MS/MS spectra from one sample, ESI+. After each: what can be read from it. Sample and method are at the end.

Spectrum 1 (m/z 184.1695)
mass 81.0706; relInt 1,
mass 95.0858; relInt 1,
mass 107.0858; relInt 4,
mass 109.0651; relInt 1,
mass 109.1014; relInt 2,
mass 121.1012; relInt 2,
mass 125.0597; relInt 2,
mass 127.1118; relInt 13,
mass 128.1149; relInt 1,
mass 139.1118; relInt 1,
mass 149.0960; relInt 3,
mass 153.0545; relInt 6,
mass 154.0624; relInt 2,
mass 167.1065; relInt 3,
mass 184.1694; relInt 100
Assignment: The ion is C11H22NO+. Possibly formed in the source. Estimated probability 1.00. tR 174 s.
Peaks:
81.0706 C6H9+
95.0858 C7H11+ loss of C4H11NO
107.0858 C8H11+ loss of C3H11NO
109.1014 C8H13+ loss of C3H9NO
121.1012 C9H13+ loss of C2H9NO
127.1118 C8H15O+ loss of C3H7N
139.1118 C9H15O+ loss of C2H7N
184.1694 C11H22NO+ (precursor)

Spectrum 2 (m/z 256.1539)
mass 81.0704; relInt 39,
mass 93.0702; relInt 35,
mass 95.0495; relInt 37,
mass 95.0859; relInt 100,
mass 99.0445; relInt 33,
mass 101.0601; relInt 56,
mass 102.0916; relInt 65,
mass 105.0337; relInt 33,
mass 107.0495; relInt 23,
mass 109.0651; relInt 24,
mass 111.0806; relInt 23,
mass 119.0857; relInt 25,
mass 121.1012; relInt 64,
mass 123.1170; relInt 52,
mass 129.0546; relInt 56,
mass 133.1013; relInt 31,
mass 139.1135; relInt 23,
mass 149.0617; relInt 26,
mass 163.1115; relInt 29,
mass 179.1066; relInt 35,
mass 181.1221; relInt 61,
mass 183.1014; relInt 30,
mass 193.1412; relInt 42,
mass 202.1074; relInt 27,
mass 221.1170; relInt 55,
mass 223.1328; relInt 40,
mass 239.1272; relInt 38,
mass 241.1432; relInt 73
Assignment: The ion is C13H22NO4+. Estimated probability 0.96. tR 178 s.
Peaks:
81.0704 C6H9+
93.0702 C7H9+
95.0495 C6H7O+
95.0859 C7H11+
99.0445 C5H7O2+
101.0601 C5H9O2+
105.0337 C7H5O+
107.0495 C7H7O+
109.0651 C7H9O+
111.0806 C7H11O+
119.0857 C9H11+
121.1012 C9H13+
123.1170 C9H15+
129.0546 C6H9O3+
133.1013 C10H13+
163.1115 C11H15O+ loss of C2H7NO3
179.1066 C11H15O2+ loss of C2H7NO2
181.1221 C11H17O2+ loss of C2H5NO2
183.1014 C10H15O3+ loss of C3H7NO
202.1074 C9H16NO4+ loss of C4H6
221.1170 C13H17O3+ loss of H2O + NH3
239.1272 C13H19O4+ loss of NH3

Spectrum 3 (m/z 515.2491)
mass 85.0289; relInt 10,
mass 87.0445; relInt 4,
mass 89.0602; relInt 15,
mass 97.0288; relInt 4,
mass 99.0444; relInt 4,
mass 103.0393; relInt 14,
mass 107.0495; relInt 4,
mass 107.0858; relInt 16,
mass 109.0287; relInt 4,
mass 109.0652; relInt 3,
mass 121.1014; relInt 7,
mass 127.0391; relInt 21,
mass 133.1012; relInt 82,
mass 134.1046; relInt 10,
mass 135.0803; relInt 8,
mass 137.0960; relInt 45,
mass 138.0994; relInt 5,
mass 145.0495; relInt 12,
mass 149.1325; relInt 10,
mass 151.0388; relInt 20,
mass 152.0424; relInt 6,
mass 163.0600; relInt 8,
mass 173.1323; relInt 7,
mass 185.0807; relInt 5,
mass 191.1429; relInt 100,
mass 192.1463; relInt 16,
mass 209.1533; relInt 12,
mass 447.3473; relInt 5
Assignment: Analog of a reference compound (CC1=C(C=CC(C)OC2OC(CO)C(O)C(O)C2OC2OCC(O)(CO)C2O)C(C)(C)CC(=O)C1); mass difference +12.0000, +C. Ion C25H39O11+, neutral C25H38O11. The formula is firmer than the structure. tR 178 s.
Peaks:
85.0289 C4H5O2+
97.0288 C5H5O2+
107.0495 C7H7O+
107.0858 C8H11+
109.0287 C6H5O2+
109.0652 C7H9O+
121.1014 C9H13+
133.1012 C10H13+
135.0803 C9H11O+
137.0960 C9H13O+
145.0495 C6H9O4+
149.1325 C11H17+
173.1323 C13H17+
191.1429 C13H19O+
209.1533 C13H21O2+

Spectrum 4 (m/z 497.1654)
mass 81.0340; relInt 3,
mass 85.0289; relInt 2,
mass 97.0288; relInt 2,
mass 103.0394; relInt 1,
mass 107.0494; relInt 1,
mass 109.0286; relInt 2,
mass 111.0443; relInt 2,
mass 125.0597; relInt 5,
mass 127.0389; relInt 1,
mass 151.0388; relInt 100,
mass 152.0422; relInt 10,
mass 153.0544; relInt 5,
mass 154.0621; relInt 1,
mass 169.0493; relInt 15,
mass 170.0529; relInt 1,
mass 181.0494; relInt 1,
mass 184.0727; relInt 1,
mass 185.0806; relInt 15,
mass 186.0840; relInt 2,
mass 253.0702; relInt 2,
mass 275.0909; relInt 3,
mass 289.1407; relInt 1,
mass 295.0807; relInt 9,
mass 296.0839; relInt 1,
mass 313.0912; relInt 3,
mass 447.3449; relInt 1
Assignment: The ion is C23H29O12+. Estimated probability 1.00. tR 179 s.
Peaks:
125.0597 C7H9O2+
151.0388 C8H7O3+
153.0544 C8H9O3+
169.0493 C8H9O4+
185.0806 C9H13O4+
295.0807 C14H15O7+

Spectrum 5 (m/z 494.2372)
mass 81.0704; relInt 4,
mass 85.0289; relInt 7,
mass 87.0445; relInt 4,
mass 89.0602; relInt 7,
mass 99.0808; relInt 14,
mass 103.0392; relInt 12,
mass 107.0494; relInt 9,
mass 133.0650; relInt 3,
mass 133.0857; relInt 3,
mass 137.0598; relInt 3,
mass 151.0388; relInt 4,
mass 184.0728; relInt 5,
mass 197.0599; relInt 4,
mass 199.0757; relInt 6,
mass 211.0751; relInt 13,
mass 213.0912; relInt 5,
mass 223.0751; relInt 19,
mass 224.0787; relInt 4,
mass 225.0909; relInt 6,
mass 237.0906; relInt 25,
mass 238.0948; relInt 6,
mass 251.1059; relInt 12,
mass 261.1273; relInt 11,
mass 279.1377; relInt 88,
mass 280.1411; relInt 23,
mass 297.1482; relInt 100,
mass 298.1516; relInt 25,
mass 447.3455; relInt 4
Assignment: C25H36NO9+; most likely C25H32O9 as [M+NH4]+. No structure assigned. Estimated probability 1.00. tR 181 s.
Peaks:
85.0289 C4H5O2+
89.0602 C4H9O2+
99.0808 C6H11O+
103.0392 C4H7O3+
107.0494 C7H7O+
151.0388 C8H7O3+
197.0599 C13H9O2+
199.0757 C13H11O2+
211.0751 C14H11O2+
213.0912 C14H13O2+
223.0751 C15H11O2+
225.0909 C15H13O2+
237.0906 C16H13O2+
251.1059 C17H15O2+
261.1273 C19H17O+
297.1482 C19H21O3+

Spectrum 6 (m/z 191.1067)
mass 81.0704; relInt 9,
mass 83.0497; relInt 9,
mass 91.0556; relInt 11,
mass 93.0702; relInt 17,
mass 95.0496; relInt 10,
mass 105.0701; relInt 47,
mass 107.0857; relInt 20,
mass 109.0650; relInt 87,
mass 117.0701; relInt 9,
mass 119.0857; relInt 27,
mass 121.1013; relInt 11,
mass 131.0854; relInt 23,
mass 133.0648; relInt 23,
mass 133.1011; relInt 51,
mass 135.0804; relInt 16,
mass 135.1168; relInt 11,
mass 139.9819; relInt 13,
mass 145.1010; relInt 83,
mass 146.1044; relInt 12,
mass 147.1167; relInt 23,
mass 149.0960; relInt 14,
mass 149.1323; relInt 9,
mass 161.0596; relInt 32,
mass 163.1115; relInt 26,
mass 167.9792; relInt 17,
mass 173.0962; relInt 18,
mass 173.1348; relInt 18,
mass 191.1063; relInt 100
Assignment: The ion is C12H15O2+. Estimated probability 1.00. tR 184 s.
Peaks:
81.0704 C6H9+
83.0497 C5H7O+
93.0702 C7H9+ loss of C5H6O2
95.0496 C6H7O+ loss of C6H8O
105.0701 C8H9+ loss of C4H6O2
107.0857 C8H11+ loss of C4H4O2
109.0650 C7H9O+ loss of C5H6O
117.0701 C9H9+ loss of C3H6O2
119.0857 C9H11+ loss of C3H4O2
121.1013 C9H13+ loss of C3H2O2
131.0854 C10H11+ loss of C2H4O2
133.0648 C9H9O+ loss of C3H6O
133.1011 C10H13+ loss of C2H2O2
135.0804 C9H11O+ loss of C3H4O
135.1168 C10H15+ loss of C2O2
145.1010 C11H13+ loss of CH2O2
147.1167 C11H15+ loss of CO2
149.0960 C10H13O+ loss of C2H2O
161.0596 C10H9O2+ loss of C2H6
163.1115 C11H15O+ loss of CO
173.0962 C12H13O+ loss of H2O
191.1063 C12H15O2+ (precursor)

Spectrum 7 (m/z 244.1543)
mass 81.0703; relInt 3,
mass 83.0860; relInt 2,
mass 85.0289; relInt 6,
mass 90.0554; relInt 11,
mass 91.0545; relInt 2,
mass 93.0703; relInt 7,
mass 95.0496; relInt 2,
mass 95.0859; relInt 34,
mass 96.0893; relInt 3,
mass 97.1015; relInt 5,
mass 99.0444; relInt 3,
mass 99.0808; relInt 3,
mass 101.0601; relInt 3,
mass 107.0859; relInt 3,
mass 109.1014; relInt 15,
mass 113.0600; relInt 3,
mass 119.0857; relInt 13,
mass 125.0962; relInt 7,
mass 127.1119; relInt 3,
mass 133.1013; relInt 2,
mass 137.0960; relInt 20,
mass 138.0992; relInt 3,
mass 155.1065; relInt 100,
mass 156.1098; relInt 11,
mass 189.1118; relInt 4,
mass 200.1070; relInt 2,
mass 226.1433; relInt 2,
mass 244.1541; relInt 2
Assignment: The ion is C12H22NO4+. Estimated probability 1.00. tR 192 s.
Peaks:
85.0289 C4H5O2+
90.0554 C3H8NO2+
93.0703 C7H9+
95.0859 C7H11+
97.1015 C7H13+
109.1014 C8H13+
119.0857 C9H11+
125.0962 C8H13O+
137.0960 C9H13O+
155.1065 C9H15O2+ loss of C3H7NO2
189.1118 C9H17O4+ loss of C3H5N
244.1541 C12H22NO4+ (precursor)

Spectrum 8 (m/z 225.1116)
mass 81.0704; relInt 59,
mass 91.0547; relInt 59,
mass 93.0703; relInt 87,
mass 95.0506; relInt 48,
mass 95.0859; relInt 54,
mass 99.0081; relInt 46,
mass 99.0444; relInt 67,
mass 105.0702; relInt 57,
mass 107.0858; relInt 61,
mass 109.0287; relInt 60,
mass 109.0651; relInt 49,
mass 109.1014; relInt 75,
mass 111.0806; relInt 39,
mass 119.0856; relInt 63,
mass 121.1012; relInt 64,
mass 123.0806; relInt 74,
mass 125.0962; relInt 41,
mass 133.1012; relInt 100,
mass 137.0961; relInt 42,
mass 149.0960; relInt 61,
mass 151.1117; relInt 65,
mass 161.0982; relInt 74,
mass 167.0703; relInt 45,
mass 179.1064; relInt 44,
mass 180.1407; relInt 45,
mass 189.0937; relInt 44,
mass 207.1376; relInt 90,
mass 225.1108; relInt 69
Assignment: The ion is C12H17O4+. Estimated probability 0.99. tR 195 s.
Peaks:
81.0704 C6H9+
91.0547 C7H7+
93.0703 C7H9+
95.0859 C7H11+
99.0081 C4H3O3+
99.0444 C5H7O2+
105.0702 C8H9+
107.0858 C8H11+
109.0287 C6H5O2+
109.0651 C7H9O+
109.1014 C8H13+
111.0806 C7H11O+
119.0856 C9H11+
121.1012 C9H13+
123.0806 C8H11O+
125.0962 C8H13O+
133.1012 C10H13+ loss of C2H4O4
137.0961 C9H13O+ loss of C3H4O3
149.0960 C10H13O+ loss of C2H4O3
151.1117 C10H15O+ loss of C2H2O3
167.0703 C9H11O3+ loss of C3H6O
179.1064 C11H15O2+ loss of CH2O2
225.1108 C12H17O4+ (precursor)

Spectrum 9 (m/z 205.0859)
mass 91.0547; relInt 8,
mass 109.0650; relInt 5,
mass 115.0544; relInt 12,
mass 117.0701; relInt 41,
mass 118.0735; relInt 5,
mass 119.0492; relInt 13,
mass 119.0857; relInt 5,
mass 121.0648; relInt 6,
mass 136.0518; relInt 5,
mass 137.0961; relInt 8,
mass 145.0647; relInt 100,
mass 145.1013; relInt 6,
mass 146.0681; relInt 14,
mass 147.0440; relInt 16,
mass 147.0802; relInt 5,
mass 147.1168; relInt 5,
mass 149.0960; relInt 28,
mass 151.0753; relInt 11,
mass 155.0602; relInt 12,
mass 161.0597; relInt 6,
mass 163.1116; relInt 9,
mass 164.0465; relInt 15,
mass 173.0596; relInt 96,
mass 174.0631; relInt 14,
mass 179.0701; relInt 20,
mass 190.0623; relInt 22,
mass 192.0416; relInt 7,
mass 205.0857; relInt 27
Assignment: The ion is C12H13O3+. Estimated probability 1.00. tR 199 s.
Peaks:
91.0547 C7H7+
109.0650 C7H9O+ loss of C5H4O2
115.0544 C9H7+ loss of C3H6O3
117.0701 C9H9+ loss of C3H4O3
119.0492 C8H7O+ loss of C4H6O2
119.0857 C9H11+ loss of C3H2O3
121.0648 C8H9O+ loss of C4H4O2
145.0647 C10H9O+ loss of C2H4O2
147.0440 C9H7O2+ loss of C3H6O
147.0802 C10H11O+ loss of C2H2O2
149.0960 C10H13O+ loss of C2O2
151.0753 C9H11O2+ loss of C3H2O
161.0597 C10H9O2+ loss of C2H4O
164.0465 C9H8O3+•
173.0596 C11H9O2+ loss of CH4O
179.0701 C10H11O3+ loss of C2H2
190.0623 C11H10O3+•
205.0857 C12H13O3+ (precursor)

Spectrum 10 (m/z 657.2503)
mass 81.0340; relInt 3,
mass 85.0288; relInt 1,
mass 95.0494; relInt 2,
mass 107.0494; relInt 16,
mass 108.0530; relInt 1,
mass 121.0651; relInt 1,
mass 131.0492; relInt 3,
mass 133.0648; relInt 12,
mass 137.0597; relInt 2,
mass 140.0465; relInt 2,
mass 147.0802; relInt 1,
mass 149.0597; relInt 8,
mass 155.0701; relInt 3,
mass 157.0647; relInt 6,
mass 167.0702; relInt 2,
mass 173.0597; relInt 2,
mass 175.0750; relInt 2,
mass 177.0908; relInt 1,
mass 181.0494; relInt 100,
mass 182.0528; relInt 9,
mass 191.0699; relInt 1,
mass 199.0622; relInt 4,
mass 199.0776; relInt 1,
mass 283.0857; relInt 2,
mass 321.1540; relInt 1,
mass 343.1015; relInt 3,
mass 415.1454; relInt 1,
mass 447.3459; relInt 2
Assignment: The ion is C34H41O13+. Estimated probability 0.99. tR 204 s.
Peaks:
107.0494 C7H7O+
133.0648 C9H9O+
149.0597 C9H9O2+
157.0647 C11H9O+
181.0494 C9H9O4+

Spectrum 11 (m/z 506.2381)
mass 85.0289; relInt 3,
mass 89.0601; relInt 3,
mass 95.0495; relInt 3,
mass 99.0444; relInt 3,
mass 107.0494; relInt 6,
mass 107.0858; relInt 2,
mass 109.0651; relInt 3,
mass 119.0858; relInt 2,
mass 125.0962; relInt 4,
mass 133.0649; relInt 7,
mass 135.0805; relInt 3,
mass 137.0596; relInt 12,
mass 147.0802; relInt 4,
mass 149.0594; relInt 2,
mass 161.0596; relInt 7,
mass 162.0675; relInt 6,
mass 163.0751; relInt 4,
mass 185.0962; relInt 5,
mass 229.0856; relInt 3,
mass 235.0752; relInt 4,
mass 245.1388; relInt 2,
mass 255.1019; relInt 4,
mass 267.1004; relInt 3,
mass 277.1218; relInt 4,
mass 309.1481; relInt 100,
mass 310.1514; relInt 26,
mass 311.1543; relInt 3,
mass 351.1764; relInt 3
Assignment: C26H36NO9+; most likely C26H32O9 as [M+NH4]+. No structure assigned. Estimated probability 0.97. tR 217 s.
Peaks:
107.0494 C7H7O+
133.0649 C9H9O+
137.0596 C8H9O2+
161.0596 C10H9O2+
185.0962 C13H13O+
235.0752 C16H11O2+
255.1019 C16H15O3+
277.1218 C19H17O2+
309.1481 C20H21O3+

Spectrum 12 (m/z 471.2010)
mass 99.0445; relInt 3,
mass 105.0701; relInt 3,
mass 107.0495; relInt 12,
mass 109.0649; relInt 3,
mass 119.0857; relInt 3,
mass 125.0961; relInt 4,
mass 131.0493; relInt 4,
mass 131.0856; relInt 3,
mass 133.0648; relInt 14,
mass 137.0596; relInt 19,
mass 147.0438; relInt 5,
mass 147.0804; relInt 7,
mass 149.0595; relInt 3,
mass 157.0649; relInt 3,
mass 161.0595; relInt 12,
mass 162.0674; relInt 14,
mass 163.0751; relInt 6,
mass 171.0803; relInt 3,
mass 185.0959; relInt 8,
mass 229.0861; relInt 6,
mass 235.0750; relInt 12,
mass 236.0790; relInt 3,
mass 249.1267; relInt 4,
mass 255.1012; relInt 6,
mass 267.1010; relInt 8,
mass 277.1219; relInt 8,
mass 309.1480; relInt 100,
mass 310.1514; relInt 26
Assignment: Tentative composition C26H31O8+. Estimated probability 0.75. tR 218 s.
Peaks:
107.0495 C7H7O+
125.0961 C8H13O+
133.0648 C9H9O+
137.0596 C8H9O2+
147.0438 C9H7O2+
147.0804 C10H11O+
161.0595 C10H9O2+
162.0674 C10H10O2+•
163.0751 C10H11O2+
185.0959 C13H13O+
229.0861 C14H13O3+
235.0750 C16H11O2+
255.1012 C16H15O3+
267.1010 C17H15O3+
277.1219 C19H17O2+
309.1480 C20H21O3+

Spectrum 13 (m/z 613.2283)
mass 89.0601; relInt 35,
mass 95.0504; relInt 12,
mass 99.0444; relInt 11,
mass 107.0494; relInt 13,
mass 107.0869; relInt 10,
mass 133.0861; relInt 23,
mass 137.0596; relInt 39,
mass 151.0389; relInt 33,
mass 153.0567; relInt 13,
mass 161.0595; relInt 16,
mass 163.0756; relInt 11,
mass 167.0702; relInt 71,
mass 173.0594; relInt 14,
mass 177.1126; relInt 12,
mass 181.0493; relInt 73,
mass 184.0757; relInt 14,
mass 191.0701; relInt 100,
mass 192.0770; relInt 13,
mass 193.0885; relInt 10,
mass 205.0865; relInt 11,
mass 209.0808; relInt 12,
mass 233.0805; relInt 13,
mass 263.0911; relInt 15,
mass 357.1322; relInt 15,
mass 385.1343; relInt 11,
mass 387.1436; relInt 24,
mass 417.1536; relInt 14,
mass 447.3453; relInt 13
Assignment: C32H37O12+; most likely C32H36O12 as [M+H]+. No structure assigned. Estimated probability 0.89. tR 223 s.
Peaks:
89.0601 C4H9O2+
99.0444 C5H7O2+
107.0494 C7H7O+
133.0861 C6H13O3+
137.0596 C8H9O2+
151.0389 C8H7O3+
161.0595 C10H9O2+
163.0756 C10H11O2+
167.0702 C9H11O3+
173.0594 C11H9O2+
177.1126 C8H17O4+
181.0493 C9H9O4+
191.0701 C11H11O3+
205.0865 C12H13O3+
209.0808 C11H13O4+
233.0805 C13H13O4+
263.0911 C14H15O5+
357.1322 C20H21O6+
385.1343 C14H25O12+
387.1436 C21H23O7+
417.1536 C22H25O8+

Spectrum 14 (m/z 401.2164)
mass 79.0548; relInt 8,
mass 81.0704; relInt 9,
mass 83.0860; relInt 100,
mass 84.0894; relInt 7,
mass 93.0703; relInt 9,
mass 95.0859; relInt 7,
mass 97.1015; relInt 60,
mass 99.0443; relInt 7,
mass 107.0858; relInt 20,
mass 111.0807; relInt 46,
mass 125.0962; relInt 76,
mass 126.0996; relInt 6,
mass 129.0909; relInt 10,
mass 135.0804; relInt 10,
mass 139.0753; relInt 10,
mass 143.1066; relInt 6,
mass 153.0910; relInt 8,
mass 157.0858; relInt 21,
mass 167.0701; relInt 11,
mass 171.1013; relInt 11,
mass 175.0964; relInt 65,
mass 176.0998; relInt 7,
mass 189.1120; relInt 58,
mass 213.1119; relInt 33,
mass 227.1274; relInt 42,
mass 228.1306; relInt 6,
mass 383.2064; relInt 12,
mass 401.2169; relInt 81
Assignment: Tentative composition C20H33O8+. Estimated probability 0.70. tR 230 s.
Peaks:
79.0548 C6H7+
81.0704 C6H9+
83.0860 C6H11+
93.0703 C7H9+
95.0859 C7H11+
97.1015 C7H13+
99.0443 C5H7O2+
107.0858 C8H11+
111.0807 C7H11O+
125.0962 C8H13O+
129.0909 C7H13O2+
135.0804 C9H11O+
139.0753 C8H11O2+
143.1066 C8H15O2+
153.0910 C9H13O2+
157.0858 C8H13O3+
167.0701 C9H11O3+
171.1013 C9H15O3+
175.0964 C8H15O4+
189.1120 C9H17O4+
213.1119 C11H17O4+
227.1274 C12H19O4+
383.2064 C20H31O7+ loss of H2O
401.2169 C20H33O8+ (precursor)

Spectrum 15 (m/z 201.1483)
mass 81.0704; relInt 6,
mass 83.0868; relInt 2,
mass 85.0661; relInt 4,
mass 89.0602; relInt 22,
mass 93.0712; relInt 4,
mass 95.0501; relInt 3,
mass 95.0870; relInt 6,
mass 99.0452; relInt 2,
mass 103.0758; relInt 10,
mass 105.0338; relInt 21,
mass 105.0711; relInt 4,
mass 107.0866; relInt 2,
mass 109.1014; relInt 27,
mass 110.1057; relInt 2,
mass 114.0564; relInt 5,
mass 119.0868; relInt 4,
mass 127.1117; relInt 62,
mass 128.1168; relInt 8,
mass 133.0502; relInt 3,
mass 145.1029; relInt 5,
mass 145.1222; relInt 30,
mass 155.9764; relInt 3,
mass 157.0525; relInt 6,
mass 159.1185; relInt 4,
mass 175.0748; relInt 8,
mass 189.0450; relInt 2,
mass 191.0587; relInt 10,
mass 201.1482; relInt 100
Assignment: The ion is C11H21O3+. Estimated probability 1.00. tR 231 s.
Peaks:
81.0704 C6H9+
95.0501 C6H7O+
103.0758 C5H11O2+ loss of C6H10O
109.1014 C8H13+ loss of C3H8O3
127.1117 C8H15O+ loss of C3H6O2
145.1222 C8H17O2+ loss of C3H4O
201.1482 C11H21O3+ (precursor)

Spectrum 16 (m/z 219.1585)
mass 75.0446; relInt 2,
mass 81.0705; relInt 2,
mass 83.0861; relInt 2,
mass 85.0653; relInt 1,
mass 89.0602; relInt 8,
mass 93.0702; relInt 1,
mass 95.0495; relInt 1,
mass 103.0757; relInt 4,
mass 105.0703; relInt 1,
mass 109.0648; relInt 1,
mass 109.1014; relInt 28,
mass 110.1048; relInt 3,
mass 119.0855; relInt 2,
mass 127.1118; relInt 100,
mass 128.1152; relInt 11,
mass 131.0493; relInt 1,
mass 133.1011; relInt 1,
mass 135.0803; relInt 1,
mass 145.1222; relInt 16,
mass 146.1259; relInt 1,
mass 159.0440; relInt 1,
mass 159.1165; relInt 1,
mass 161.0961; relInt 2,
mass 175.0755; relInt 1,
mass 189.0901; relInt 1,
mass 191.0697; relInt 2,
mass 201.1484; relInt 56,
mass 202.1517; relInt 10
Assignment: C11H23O4+; most likely C11H22O4 as [M+H]+. No structure assigned. Likely class: Glycerolipids. Estimated probability 1.00. tR 236 s.
Peaks:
89.0602 C4H9O2+
109.1014 C8H13+
127.1118 C8H15O+ loss of C3H8O3
145.1222 C8H17O2+ loss of C3H6O2
201.1484 C11H21O3+ loss of H2O

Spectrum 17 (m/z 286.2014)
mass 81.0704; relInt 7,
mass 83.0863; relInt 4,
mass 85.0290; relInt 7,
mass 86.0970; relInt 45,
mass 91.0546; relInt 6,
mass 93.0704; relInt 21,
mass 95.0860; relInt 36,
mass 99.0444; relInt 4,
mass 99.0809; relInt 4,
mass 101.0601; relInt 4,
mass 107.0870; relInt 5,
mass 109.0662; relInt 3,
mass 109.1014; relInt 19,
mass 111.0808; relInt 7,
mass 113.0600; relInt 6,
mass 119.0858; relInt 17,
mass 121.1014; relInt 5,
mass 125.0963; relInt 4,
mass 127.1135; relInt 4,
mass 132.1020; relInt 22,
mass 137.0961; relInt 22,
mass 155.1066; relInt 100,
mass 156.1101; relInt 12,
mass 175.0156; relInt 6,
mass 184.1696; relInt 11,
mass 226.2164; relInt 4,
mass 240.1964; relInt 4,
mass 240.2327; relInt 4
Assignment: The ion is C15H28NO4+. Estimated probability 1.00. tR 249 s.
Peaks:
81.0704 C6H9+
85.0290 C4H5O2+
86.0970 C5H12N+
91.0546 C7H7+
93.0704 C7H9+
95.0860 C7H11+
99.0809 C6H11O+
101.0601 C5H9O2+
109.1014 C8H13+
111.0808 C7H11O+
113.0600 C6H9O2+
119.0858 C9H11+
121.1014 C9H13+
125.0963 C8H13O+
132.1020 C6H14NO2+
137.0961 C9H13O+
155.1066 C9H15O2+
184.1696 C11H22NO+
240.1964 C14H26NO2+ loss of CH2O2

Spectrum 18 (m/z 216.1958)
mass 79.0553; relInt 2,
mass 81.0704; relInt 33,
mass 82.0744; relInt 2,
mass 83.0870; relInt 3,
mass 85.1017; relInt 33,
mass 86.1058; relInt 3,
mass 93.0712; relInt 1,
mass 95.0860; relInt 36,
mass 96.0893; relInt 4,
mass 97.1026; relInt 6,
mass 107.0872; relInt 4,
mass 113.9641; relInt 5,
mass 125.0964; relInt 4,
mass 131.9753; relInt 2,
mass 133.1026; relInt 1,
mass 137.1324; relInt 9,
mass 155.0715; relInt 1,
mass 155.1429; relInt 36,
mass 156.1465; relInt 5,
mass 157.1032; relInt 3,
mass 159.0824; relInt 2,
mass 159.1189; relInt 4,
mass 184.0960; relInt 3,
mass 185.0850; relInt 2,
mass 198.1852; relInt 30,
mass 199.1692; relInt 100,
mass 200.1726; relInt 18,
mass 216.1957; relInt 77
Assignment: C12H26NO2+; most likely C12H25NO2 as [M+H]+. No structure assigned. Estimated probability 0.99. tR 254 s.
Structure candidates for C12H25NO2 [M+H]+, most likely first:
NAE 10:0, CCCCCCCCCC(=O)NCCO (0.46)
2-aminoethyl decanoate, CCCCCCCCCC(=O)OCCN (0.06)
other (0.48)
Peaks:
81.0704 C6H9+
85.1017 C6H13+
95.0860 C7H11+
137.1324 C10H17+ loss of C2H9NO2
155.1429 C10H19O+ loss of C2H7NO
198.1852 C12H24NO+ loss of H2O
199.1692 C12H23O2+ loss of NH3
216.1957 C12H26NO2+ (precursor)

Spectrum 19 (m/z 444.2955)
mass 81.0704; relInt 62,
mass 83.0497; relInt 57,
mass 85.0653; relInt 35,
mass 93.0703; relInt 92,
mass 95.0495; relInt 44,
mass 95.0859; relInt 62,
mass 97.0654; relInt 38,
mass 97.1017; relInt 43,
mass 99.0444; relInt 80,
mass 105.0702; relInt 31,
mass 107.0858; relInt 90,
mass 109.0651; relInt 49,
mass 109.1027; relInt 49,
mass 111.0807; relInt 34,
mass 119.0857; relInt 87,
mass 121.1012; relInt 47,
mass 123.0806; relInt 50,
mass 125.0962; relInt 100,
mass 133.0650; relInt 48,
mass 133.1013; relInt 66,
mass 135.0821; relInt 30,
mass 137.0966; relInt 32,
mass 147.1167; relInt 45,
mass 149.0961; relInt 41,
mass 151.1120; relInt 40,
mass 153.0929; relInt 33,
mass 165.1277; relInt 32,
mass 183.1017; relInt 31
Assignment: The ion is C23H42NO7+. Estimated probability 1.00. tR 267 s.
Peaks:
81.0704 C6H9+
83.0497 C5H7O+
85.0653 C5H9O+
93.0703 C7H9+
95.0495 C6H7O+
95.0859 C7H11+
97.0654 C6H9O+
97.1017 C7H13+
99.0444 C5H7O2+
105.0702 C8H9+
107.0858 C8H11+
109.0651 C7H9O+
111.0807 C7H11O+
119.0857 C9H11+
121.1012 C9H13+
123.0806 C8H11O+
125.0962 C8H13O+
133.0650 C9H9O+
133.1013 C10H13+
137.0966 C9H13O+
147.1167 C11H15+
149.0961 C10H13O+
151.1120 C10H15O+
165.1277 C11H17O+
183.1017 C10H15O3+

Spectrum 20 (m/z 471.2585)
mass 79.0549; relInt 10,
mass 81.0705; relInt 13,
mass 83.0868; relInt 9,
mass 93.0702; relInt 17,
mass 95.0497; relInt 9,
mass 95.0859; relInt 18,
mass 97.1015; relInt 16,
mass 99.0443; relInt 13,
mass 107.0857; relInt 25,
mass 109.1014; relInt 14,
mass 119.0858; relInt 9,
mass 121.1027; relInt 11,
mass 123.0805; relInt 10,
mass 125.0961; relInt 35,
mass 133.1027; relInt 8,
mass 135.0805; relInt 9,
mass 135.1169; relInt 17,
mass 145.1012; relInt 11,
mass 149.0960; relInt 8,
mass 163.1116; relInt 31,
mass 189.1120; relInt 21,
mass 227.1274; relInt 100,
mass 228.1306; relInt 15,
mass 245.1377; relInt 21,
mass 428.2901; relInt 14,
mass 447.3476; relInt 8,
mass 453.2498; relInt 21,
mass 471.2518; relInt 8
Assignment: Tentative composition C24H39O9+. Estimated probability 0.89. tR 269 s.
Peaks:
79.0549 C6H7+
81.0705 C6H9+
93.0702 C7H9+
95.0497 C6H7O+
95.0859 C7H11+
97.1015 C7H13+
99.0443 C5H7O2+
107.0857 C8H11+
109.1014 C8H13+
119.0858 C9H11+
123.0805 C8H11O+
125.0961 C8H13O+
135.0805 C9H11O+
135.1169 C10H15+
145.1012 C11H13+
149.0960 C10H13O+
163.1116 C11H15O+
189.1120 C9H17O4+
227.1274 C12H19O4+
245.1377 C12H21O5+
453.2498 C24H37O8+ loss of H2O

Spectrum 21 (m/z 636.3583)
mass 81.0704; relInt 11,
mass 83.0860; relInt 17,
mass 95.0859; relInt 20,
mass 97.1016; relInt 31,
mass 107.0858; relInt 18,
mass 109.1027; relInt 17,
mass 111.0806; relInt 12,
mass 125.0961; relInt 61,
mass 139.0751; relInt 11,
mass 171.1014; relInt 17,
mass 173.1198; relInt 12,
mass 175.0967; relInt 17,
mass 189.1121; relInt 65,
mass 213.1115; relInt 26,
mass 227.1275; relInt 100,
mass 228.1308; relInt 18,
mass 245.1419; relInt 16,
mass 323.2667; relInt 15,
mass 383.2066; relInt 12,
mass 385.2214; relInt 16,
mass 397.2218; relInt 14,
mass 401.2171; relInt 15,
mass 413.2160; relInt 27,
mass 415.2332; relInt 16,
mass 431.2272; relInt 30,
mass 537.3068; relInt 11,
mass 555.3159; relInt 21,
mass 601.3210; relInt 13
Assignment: C30H54NO13+; most likely C30H50O13 as [M+NH4]+. No structure assigned. Estimated probability 0.98. tR 273 s.
Peaks:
81.0704 C6H9+
83.0860 C6H11+
95.0859 C7H11+
97.1016 C7H13+
107.0858 C8H11+
111.0806 C7H11O+
125.0961 C8H13O+
139.0751 C8H11O2+
171.1014 C9H15O3+
173.1198 C12H15N+•
175.0967 C8H15O4+
189.1121 C9H17O4+
213.1115 C11H17O4+
227.1275 C12H19O4+
245.1419 C15H19NO2+•
383.2066 C20H31O7+
385.2214 C20H33O7+
397.2218 C21H33O7+
401.2171 C20H33O8+
413.2160 C21H33O8+
415.2332 C21H35O8+
431.2272 C21H35O9+
537.3068 C29H45O9+ loss of CH9NO4
555.3159 C29H47O10+ loss of CH7NO3
601.3210 C30H49O12+ loss of H2O + NH3

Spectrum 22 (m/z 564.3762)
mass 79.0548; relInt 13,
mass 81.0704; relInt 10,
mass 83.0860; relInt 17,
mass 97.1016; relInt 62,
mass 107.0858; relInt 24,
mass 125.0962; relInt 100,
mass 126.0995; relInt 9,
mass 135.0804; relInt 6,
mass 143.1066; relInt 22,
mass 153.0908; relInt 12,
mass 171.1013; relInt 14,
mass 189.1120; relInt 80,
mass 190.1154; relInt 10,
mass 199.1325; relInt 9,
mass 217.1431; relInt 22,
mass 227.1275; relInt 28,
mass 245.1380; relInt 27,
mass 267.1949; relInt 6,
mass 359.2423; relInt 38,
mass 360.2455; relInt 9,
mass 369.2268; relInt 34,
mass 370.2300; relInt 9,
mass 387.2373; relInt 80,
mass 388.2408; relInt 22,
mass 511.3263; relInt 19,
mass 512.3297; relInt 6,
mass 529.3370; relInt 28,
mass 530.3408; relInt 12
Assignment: C28H54NO10+; most likely C28H50O10 as [M+NH4]+. No structure assigned. Estimated probability 0.96. tR 283 s.
Peaks:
79.0548 C6H7+
81.0704 C6H9+
83.0860 C6H11+
97.1016 C7H13+
107.0858 C8H11+
125.0962 C8H13O+
135.0804 C9H11O+
143.1066 C8H15O2+
153.0908 C9H13O2+
171.1013 C9H15O3+
189.1120 C9H17O4+
199.1325 C11H19O3+
217.1431 C11H21O4+
227.1275 C12H19O4+
245.1380 C12H21O5+
267.1949 C16H27O3+
359.2423 C19H35O6+
387.2373 C20H35O7+
511.3263 C28H47O8+ loss of 2 H2O + NH3
529.3370 C28H49O9+ loss of H2O + NH3

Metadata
Species: Homo sapiens
Acquired on: Q Exactive
Preparation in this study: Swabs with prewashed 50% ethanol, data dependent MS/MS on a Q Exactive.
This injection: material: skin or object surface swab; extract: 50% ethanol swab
Study: MS Group 4 Person 4.1 through 4.4
Repository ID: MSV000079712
